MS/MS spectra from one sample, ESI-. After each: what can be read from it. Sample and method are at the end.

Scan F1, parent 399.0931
strong (>30%): 85.030 [C4H5O2-] 134.037 [C8H6O2-•] 160.017 175.040 [C10H7O3-] 219.030 [C11H7O5- (C6H12O6 lost)] 399.092 [C17H19O11- precursor]
medium (5-30%): 57.035 [C3H5O-] 59.014 [C2H3O2-] 61.988 71.014 [C3H3O2-] 83.014 [C4H3O2-] 89.024 [C3H5O3-] 101.024 [C4H5O3-] 111.009 [C5H3O3-] 129.019 [C5H5O4-] 132.022 135.030 [C4H7O5-] 149.061 [C9H9O2-] 161.020 178.027 [C9H6O4-•] 193.050 [C10H9O4-] 205.035 [C7H9O7- (C10H10O4 lost)] 223.046 [C7H11O8- (C10H8O3 lost)] 237.040 [C11H9O6- (C6H10O5 lost)] 281.066 [C13H13O7- (C4H6O4 lost)]
weak (<5%): 55.019 73.029 87.009 95.050 137.024 139.040 149.024 176.046 204.006 220.033 281.103
What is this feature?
C17H19O11-; most likely C17H20O11 as [M-H]-. No structure assigned. Estimated probability 0.95. Collision energy 27.5.

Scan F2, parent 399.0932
strong (>30%): 85.029 [C4H5O2-] 111.009 [C5H3O3-] 129.019 [C5H5O4-] 205.035 [C7H9O7- (C10H10O4 lost)] 223.046 [C7H11O8- (C10H8O3 lost)]
medium (5-30%): 57.034 [C3H5O-] 59.014 [C2H3O2-] 61.988 71.014 [C3H3O2-] 73.029 [C3H5O2-] 75.009 [C2H3O3-] 83.014 [C4H3O2-] 101.024 [C4H5O3-] 134.037 [C8H6O2-•] 135.030 [C4H7O5-] 193.050 [C10H9O4-]
weak (<5%): 55.019 [C3H3O-] 69.035 72.993 84.021 86.033 87.009 89.025 95.050 97.066 99.009 130.022 139.040 147.030 149.061 161.046 178.026 187.025 224.049 281.102 281.139
Identity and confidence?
Ion formula C17H19O11-; adduct and structure open. Estimated probability 1.00. Collision energy 27.5.

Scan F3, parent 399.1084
strong (>30%): 105.019 [C3H5O4-] 119.050 [C8H7O-] 147.045 [C9H7O2-] 311.093 [C18H15O5- (C3H4O3 lost)]
medium (5-30%): 59.014 [C2H3O2-] 93.035 [C6H5O-] 163.040 [C9H7O3-] 221.097 [C16H13O- (C5H6O7 lost)] 223.113 [C16H15O- (C5H4O7 lost)] 237.092 267.102 312.096
weak (<5%): 71.014 72.993 73.030 85.030 87.009 103.056 108.022 117.035 120.054 121.030 135.045 143.050 [C10H7O-] 145.066 148.048 195.082 221.118 222.103 235.061 237.113 238.096 249.092 [C17H13O2- (C4H6O6 lost)] 268.105 281.139 293.081
Annotation?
C21H19O8-; most likely C21H20O8 as [M-H]-. No structure assigned. Estimated probability 0.98. Collision energy 27.5.

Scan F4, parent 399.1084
strong (>30%): 119.050 [C8H7O-] 311.092 [C18H15O5- (C3H4O3 lost)]
medium (5-30%): 59.014 [C2H3O2-] 105.019 [C3H5O4-] 147.045 [C9H7O2-] 163.040 [C9H7O3-] 221.098 [C16H13O- (C5H6O7 lost)] 237.093 [C16H13O2- (C5H6O6 lost)] 265.180 267.103 [C17H15O3- (C4H4O5 lost)] 309.171 312.096
weak (<5%): 61.988 71.014 72.993 85.030 89.024 93.034 101.024 102.986 120.053 120.997 121.029 143.050 145.065 201.150 202.152 205.123 219.082 219.102 222.103 223.113 [C16H15O- (C5H4O7 lost)] 249.091 249.114 281.138 357.193
Identity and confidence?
C21H19O8-; most likely C21H20O8 as [M-H]-. No structure assigned. Estimated probability 0.98. Collision energy 27.5.

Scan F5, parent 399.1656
strong (>30%): 59.014 [C2H3O2-] 71.014 [C3H3O2-] 180.079 [C10H12O3-•] 195.103 [C11H15O3-] 339.145 [C17H23O7- (C2H4O2 lost)] 357.156 [C17H25O8- (C2H2O lost)]
medium (5-30%): 57.034 [C3H5O-] 61.988 69.035 [C4H5O-] 72.993 [C2HO3-] 73.030 [C3H5O2-] 74.991 83.014 [C4H3O2-] 85.029 [C4H5O2-] 87.009 [C3H3O3-] 89.024 [C3H5O3-] 99.009 [C4H3O3-] 101.025 [C4H5O3-] 113.024 [C5H5O3-] 121.030 [C7H5O2-] 135.030 [C4H7O5-] 135.045 [C8H7O2-] 136.991 161.046 [C6H9O5-] 237.149 281.139 311.092 340.148 358.158 399.162
weak (<5%): 55.019 [C3H3O-] 83.050 [C5H7O-] 119.050 [C8H7O-] 120.997 163.113 [C11H15O-] 339.185
What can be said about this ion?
Ion formula C19H27O9-; adduct and structure open. Estimated probability 1.00. Collision energy 27.5.

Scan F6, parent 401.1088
strong (>30%): 87.009 [C3H3O3-] 179.071 [C10H11O3-] 265.072 [C13H13O6- (C4H8O5 lost)] 277.072 [C14H13O6- (C3H8O5 lost)] 295.082 [C14H15O7- (C3H6O4 lost)] 401.109 [C17H21O11- precursor]
medium (5-30%): 73.029 [C3H5O2-] 85.029 [C4H5O2-] 161.024 163.040 [C9H7O3-] 164.048 [C9H8O3-•] 166.027 [C8H6O4-•] 175.040 [C10H7O3-] 176.048 [C10H8O3-•] 177.019 [C9H5O4-] 178.064 [C10H10O3-•] 179.035 [C9H7O4-] 181.051 [C9H9O4-] 191.035 [C10H7O4-] 191.071 [C11H11O3-] 193.050 194.059 [C10H10O4-•] 203.035 [C11H7O4- (C6H14O7 lost)] 205.050 [C11H9O4- (C6H12O7 lost)] 206.058 [C11H10O4-•] 209.083 [C11H13O4- (C6H8O7 lost)] 218.059 219.030 [C11H7O5- (C6H14O6 lost)] 221.081 247.024 249.077 [C13H13O5- (C4H8O6 lost)] 262.049 [C13H10O6-•] 266.075 296.085 355.103 383.098 [C17H19O10- (H2O lost)]
What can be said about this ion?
Ion formula C17H21O11-; adduct and structure open. Estimated probability 0.98. Collision energy 27.5.

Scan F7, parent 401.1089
strong (>30%): 113.025 [C5H5O3-] 249.061 [C9H13O8- (C8H8O3 lost)] 267.072 [C9H15O9- (C8H6O2 lost)] 401.109 [C17H21O11- precursor]
medium (5-30%): 59.014 [C2H3O2-] 61.988 71.014 [C3H3O2-] 72.993 [C2HO3-] 75.009 [C2H3O3-] 85.030 [C4H5O2-] 87.009 [C3H3O3-] 89.024 [C3H5O3-] 95.014 [C5H3O2-] 99.009 [C4H3O3-] 107.050 [C7H7O-] 123.045 [C7H7O2-] 133.030 [C8H5O2-] 151.040 [C8H7O3-] 197.046 [C9H9O5-]
weak (<5%): 57.034 [C3H5O-] 68.998 [C3HO2-] 69.035 73.029 103.004 [C3H3O4-] 106.042 117.019 [C4H5O4-] 121.030 [C7H5O2-] 123.009 138.032 175.025 [C6H7O6-] 182.023 207.051 231.052 239.056 268.076 383.097
Identity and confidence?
Ion formula C17H21O11-; adduct and structure open. Likely class: Organooxygen compounds. Estimated probability 1.00. Collision energy 27.5.

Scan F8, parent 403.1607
strong (>30%): 69.035 [C4H5O-] 99.009 [C4H3O3-] 185.009 [C7H5O6-]
medium (5-30%): 55.019 [C3H3O-] 59.014 [C2H3O2-] 71.014 [C3H3O2-] 72.993 [C2HO3-] 73.029 [C3H5O2-] 79.019 [C5H3O-] 85.029 [C4H5O2-] 89.024 [C3H5O3-] 95.014 [C5H3O2-] 97.029 [C5H5O2-] 101.024 [C4H5O3-] 135.045 [C8H7O2-] 141.020 [C6H5O4-] 179.108 [C11H15O2-] 223.097 285.170 403.155
weak (<5%): 61.988 70.038 87.009 113.024 [C5H5O3-] 120.996 134.037 135.030 137.025 161.045 217.144 241.108 281.082 285.136 299.092 343.082 361.092
What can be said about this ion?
C18H27O10-; most likely C18H28O10 as [M-H]-. No structure assigned. Estimated probability 0.91. Collision energy 27.5.

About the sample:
Study organism: Euonymus alatus
Acquired on: Q Exactive
Study: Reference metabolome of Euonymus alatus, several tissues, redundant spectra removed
